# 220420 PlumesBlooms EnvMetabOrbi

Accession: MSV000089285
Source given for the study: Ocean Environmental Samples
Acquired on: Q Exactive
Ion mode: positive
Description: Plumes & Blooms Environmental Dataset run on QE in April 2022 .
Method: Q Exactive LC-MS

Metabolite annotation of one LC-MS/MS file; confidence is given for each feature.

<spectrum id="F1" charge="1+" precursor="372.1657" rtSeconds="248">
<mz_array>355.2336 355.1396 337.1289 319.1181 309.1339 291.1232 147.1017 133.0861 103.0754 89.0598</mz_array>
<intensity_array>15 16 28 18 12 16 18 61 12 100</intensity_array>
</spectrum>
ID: C17H26NO8+; most likely C17H22O8 as [M+NH4]+. No structure assigned.
Peak assignments: 355.1396 C17H23O8+ (loss of NH3) | 337.1289 C17H21O7+ (loss of H2O + NH3) | 319.1181 C17H19O6+ (loss of 2 H2O + NH3) | 309.1339 C16H21O6+ (loss of CH5NO2) | 291.1232 C16H19O5+ (loss of CH7NO3) | 147.1017 C7H15O3+ | 133.0861 C6H13O3+ | 103.0754 C5H11O2+ | 89.0598 C4H9O2+

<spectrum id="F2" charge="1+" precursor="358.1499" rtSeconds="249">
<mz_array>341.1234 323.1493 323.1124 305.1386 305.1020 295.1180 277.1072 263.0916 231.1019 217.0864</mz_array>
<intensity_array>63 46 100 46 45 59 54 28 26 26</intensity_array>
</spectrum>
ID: C16H24NO8+; most likely C16H20O8 as [M+NH4]+. No structure assigned.
Peak assignments: 341.1234 C16H21O8+ (loss of NH3) | 323.1124 C16H19O7+ (loss of H2O + NH3) | 305.1020 C16H17O6+ (loss of 2 H2O + NH3) | 295.1180 C15H19O6+ (loss of CH5NO2) | 277.1072 C15H17O5+ (loss of CH7NO3) | 263.0916 C14H15O5+ (loss of C2H9NO3) | 231.1019 C14H15O3+ | 217.0864 C13H13O3+

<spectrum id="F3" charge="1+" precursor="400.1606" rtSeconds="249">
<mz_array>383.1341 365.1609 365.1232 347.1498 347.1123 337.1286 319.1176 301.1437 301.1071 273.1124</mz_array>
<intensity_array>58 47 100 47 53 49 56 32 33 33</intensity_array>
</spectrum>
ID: C18H26NO9+; most likely C18H22O9 as [M+NH4]+. No structure assigned.
Peak assignments: 383.1341 C18H23O9+ (loss of NH3) | 365.1232 C18H21O8+ (loss of H2O + NH3) | 347.1123 C18H19O7+ (loss of 2 H2O + NH3) | 337.1286 C17H21O7+ (loss of CH5NO2) | 319.1176 C17H19O6+ (loss of CH7NO3) | 301.1071 C17H17O5+ (loss of CH9NO4) | 273.1124 C16H17O4+
